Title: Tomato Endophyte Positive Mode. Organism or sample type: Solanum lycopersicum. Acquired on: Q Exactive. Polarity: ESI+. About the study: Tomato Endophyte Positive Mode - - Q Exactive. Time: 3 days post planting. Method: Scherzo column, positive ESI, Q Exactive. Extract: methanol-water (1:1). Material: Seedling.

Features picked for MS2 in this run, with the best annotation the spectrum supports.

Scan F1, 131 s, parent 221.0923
TOP (>60%): 175.0867 [C10H11N2O+ (CH2O2 lost)], 158.0602 [C10H8NO+ (CH5NO2 lost)]
HIGH (25-60%): 130.0652 [C9H8N+ (C2H5NO3 lost)]
MID (5-25%): 132.0445 [C8H6NO+ (C3H7NO2 lost)], 157.0762 [C10H9N2+ (CH2O2 + H2O lost)], 221.0924 [C11H13N2O3+ precursor]
LOW (<5%): 203.0813 [C11H11N2O2+ (H2O lost)], 204.0656, 94.0651, 186.0550, 148.0758, 176.0703
Call: C11H13N2O3+; most likely C11H12N2O3 as [M+H]+. No structure assigned.
Candidates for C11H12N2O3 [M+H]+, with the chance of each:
0.38 Oxindolylalanine, NC(CC1C(=O)Nc2ccccc21)C(=O)O
0.04 O=C(O)C1CC2c3ccccc3NOC2N1
0.04 2-(3-amino-2-oxo-3,4-dihydro-1H-quinolin-4-yl)acetic acid, NC1C(=O)Nc2ccccc2C1CC(=O)O
0.03 O=C(O)C1CC2(O)c3ccccc3NC2N1
0.51 other

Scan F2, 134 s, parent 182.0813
TOP (>60%): 136.0758 [C8H10NO+ (CH2O2 lost)]
HIGH (25-60%): 123.0441 [C7H7O2+ (C2H5NO lost)], 119.0492 [C8H7O+ (CH5NO2 lost)], 165.0548 [C9H9O3+ (NH3 lost)]
MID (5-25%): 147.0441 [C9H7O2+ (H2O + NH3 lost)], 91.0543 [C7H7+ (C2H5NO3 lost)], 150.0551, 95.0492 [C6H7O+ (C3H5NO2 lost)], 182.0809 [C9H12NO3+ precursor]
LOW (<5%): 176.9812
Call: C9H11NO3, seen as [M+H]+. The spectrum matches Tyrosine, NC(Cc1ccc(O)cc1)C(=O)O (MSI level 2).

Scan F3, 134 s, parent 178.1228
TOP (>60%): 178.1228 [C11H16NO+ precursor], 119.0492 [C8H7O+ (C3H9N lost)]
HIGH (25-60%): 91.0543 [C7H7+ (C4H9NO lost)]
MID (5-25%): 150.0551, 134.0964 [C9H12N+ (C2H4O lost)]
LOW (<5%): 172.9416, 161.0792, 95.0490, 118.0862, 122.0601, 135.0312
Call: Ion formula C11H16NO+; adduct and structure open.
Candidates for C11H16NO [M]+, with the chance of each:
0.12 [(E)-2-(4-hydroxyphenyl)ethenyl]-trimethylazanium, C[N+](C)(C)C=Cc1ccc(O)cc1
0.10 trimethyl(phenacyl)azanium, C[N+](C)(C)CC(=O)c1ccccc1
0.06 trimethyl-(4-methylbenzoyl)azanium, Cc1ccc(C(=O)[N+](C)(C)C)cc1
0.05 (2-formylphenyl)methyl-trimethylazanium, C[N+](C)(C)Cc1ccccc1C=O
0.67 other

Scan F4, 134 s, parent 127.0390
TOP (>60%): 127.0392 [C6H7O3+ precursor]
HIGH (25-60%): 109.0285 [C6H5O2+ (H2O lost)], 81.0337 [C5H5O+ (CH2O2 lost)]
MID (5-25%): 99.0441 [C5H7O2+ (CO lost)], 71.0495 [C4H7O+ (C2O2 lost)]
LOW (<5%): 97.0285, 110.0239, 85.0285 [C4H5O2+ (C2H2O lost)], 116.9725, 105.0033, 84.9598, 95.0130, 83.0129 [C4H3O2+ (C2H4O lost)], 84.0447
Call: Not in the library, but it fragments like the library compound (Cc1cc(O)c(C)o1) offset by +13.9793 = +O -H2. (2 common, 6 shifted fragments) So [M+H]+ of C6H6O3. The scaffold is a hypothesis.

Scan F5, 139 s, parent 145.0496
TOP (>60%): 99.0441 [C5H7O2+ (CH2O2 lost)]
HIGH (25-60%): 122.0193, 121.9662
MID (5-25%): 71.0495 [C4H7O+ (C2H2O3 lost)], 127.0390 [C6H7O3+ (H2O lost)], 85.0285 [C4H5O2+ (C2H4O2 lost)], 145.0497 [C6H9O4+ precursor], 81.0337 [C5H5O+ (CH2O2 + H2O lost)], 97.0078, 97.0285 [C5H5O2+ (CH4O2 lost)]
LOW (<5%): 100.0758, 118.9674, 83.0129, 84.9599
Call: Ion formula C6H9O4+; adduct and structure open.

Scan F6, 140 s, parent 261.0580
TOP (>60%): 261.0580 [C8H14NaO8+ precursor]
HIGH (25-60%): 243.0476 [C8H12NaO7+ (H2O lost)]
MID (5-25%): 157.0472 [C5H10NaO4+]
LOW (<5%): 225.0376, 155.0314 [C5H8NaO4+], 181.0472, 129.0158
Call: C8H14NaO8+; most likely C8H14O8 as [M+Na]+. No structure assigned.
Candidates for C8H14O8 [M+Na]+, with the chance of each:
0.29 3-Deoxy-manno-oct-2-ulosonic acid, O=C(O)C1(O)CC(O)C(O)C(C(O)CO)O1
0.04 O=C(O)C1(O)CC(O)C(C(O)C(O)CO)O1
0.03 CC(O)C(O)C(O)C(O)C(O)C(=O)C(=O)O (in silico)
0.64 other

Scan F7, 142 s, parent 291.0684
TOP (>60%): 291.0684 [C9H16NaO9+ precursor]
MID (5-25%): 247.0789 [C8H16NaO7+ (CO2 lost)], 229.0687 [C8H14NaO6+ (CH2O3 lost)]
LOW (<5%): 115.0366 [C3H8NaO3+], 187.0576 [C6H12NaO5+], 205.0682 [C6H14NaO6+ (C3H2O3 lost)], 141.0662, 84.0447, 199.0199, 163.0183, 183.2317, 161.0925, 159.0764, 97.0286 [C5H5O2+]
Call: C9H16NaO9+; most likely C9H16O9 as [M+Na]+. No structure assigned.
Candidates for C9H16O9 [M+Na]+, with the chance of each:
0.14 O=C(O)CC(=O)OCC(O)C(O)C(O)C(O)CO (in silico)
0.06 deamino-beta-neuraminic acid, O=C(O)C1(O)CC(O)C(O)C(C(O)C(O)CO)O1
0.80 other

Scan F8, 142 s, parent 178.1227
TOP (>60%): 178.1227 [C11H16NO+ precursor], 119.0492 [C8H7O+ (C3H9N lost)]
HIGH (25-60%): 91.0543 [C7H7+ (C4H9NO lost)]
MID (5-25%): 150.0552
LOW (<5%): 161.0792, 134.0965 [C9H12N+ (C2H4O lost)], 172.9413, 122.0601, 118.0864
Call: Ion formula C11H16NO+; adduct and structure open.
Candidates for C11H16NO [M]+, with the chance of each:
0.12 [(E)-2-(4-hydroxyphenyl)ethenyl]-trimethylazanium, C[N+](C)(C)C=Cc1ccc(O)cc1
0.10 trimethyl(phenacyl)azanium, C[N+](C)(C)CC(=O)c1ccccc1
0.06 trimethyl-(4-methylbenzoyl)azanium, Cc1ccc(C(=O)[N+](C)(C)C)cc1
0.05 (2-formylphenyl)methyl-trimethylazanium, C[N+](C)(C)Cc1ccccc1C=O
0.67 other
